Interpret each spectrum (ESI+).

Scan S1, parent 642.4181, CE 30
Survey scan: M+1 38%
strong [>40%] at m/z 72.081 [C4H10N+], 171.113 [C8H15N2O2+], 642.418 [C30H56N7O8+ precursor].
medium [10-40%] at m/z 86.097 [C5H12N+], 143.118 [C7H15N2O+], 185.128 [C9H17N2O2+], 189.123 [C8H17N2O3+], 225.160 [C12H21N2O2+], 242.150 [C11H20N3O3+], 270.181 [C13H24N3O3+], 284.197 [C14H26N3O3+], 355.233, 454.303 [C22H40N5O5+ loss of C8H16N2O3], 553.370 [C27H49N6O6+ loss of C3H7NO2].
weak [<10%] at m/z 213.160 [C11H21N2O2+], 239.175 [C13H23N2O2+], 341.217, 383.266.
Result: Likely formula C30H55N7O8 ([M+H]+, ion C30H56N7O8+). Estimated probability 0.99. tR 521 s.

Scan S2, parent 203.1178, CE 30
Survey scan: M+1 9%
strong [>40%] at m/z 144.081 [C10H10N+ loss of C2H5NO].
Result: Likely formula C12H14N2O ([M+H]+, ion C12H15N2O+). Estimated probability 0.97. tR 512 s.
Candidates for C12H14N2O [M+H]+, with the chance of each: N-Acetyltryptamine, CC(=O)NCCc1c[nH]c2ccccc12, p=19% | not listed, p=81%

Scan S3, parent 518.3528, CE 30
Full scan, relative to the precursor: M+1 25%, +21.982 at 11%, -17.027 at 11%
strong [>40%] at m/z 59.050 [C3H7O+], 87.044 [C4H7O2+], 89.060 [C4H9O2+], 133.086.
medium [10-40%] at m/z 73.029 [C3H5O2+], 117.091 [C6H13O2+], 177.112 [C8H17O4+], 327.201 [C14H31O8+ loss of C9H21NO3], 501.327 [C23H49O11+ loss of NH3].
weak [<10%] at m/z 73.065 [C4H9O+], 102.068, 103.039 [C4H7O3+], 131.070 [C6H11O3+], 221.138 [C10H21O5+], 385.242 [C17H37O9+ loss of C6H15NO2], 501.804, 518.351 [C23H52NO11+ precursor].
Result: Likely formula C23H48O11 ([M+NH4]+, ion C23H52NO11+). Estimated probability 0.95. tR 503 s.
Candidates for C23H48O11 [M+NH4]+, with the chance of each: CC(CO)OCC(C)OCC(C)OCCOCCOCCOCCOCCOCCOCCO (in silico), p=16% | not listed, p=84%

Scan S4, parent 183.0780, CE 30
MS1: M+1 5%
strong [>40%] at m/z 98.984 [H4O4P+ loss of C6H12].
medium [10-40%] at m/z 127.015 [C2H8O4P+ loss of C4H8], 155.047 [C4H12O4P+ loss of C2H4].
weak [<10%] at m/z 105.033, 113.964.
Result: Best structure, with high confidence: Triethyl phosphate, CCOP(=O)(OCC)OCC (C6H15O4P, [M+H]+). Estimated probability 0.97. tR 509 s.
Candidates for C6H15O4P [M+H]+, with the chance of each: Triethyl phosphate, CCOP(=O)(OCC)OCC, p=97% | not listed, p=3%

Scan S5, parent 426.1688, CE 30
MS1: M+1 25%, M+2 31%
strong [>40%] at m/z 175.086 [C10H11N2O+ (*CCCn1c(=O)[nH]c2ccccc21)], 426.168 [C22H25ClN5O2+ precursor].
medium [10-40%] at m/z 147.055 [C8H7N2O+ (*Cn1c(=O)[nH]c2ccccc21)].
Result: Level 2: Domperidone | C22H24ClN5O2 | [M+H]+ | C1CN(CCCn2c(=O)[nH]c3ccccc32)CCC1n1c(=O)[nH]c2cc(Cl)ccc21. tR 513 s.

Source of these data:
Acquired on: Thermo Scientific Q Exactive Plus
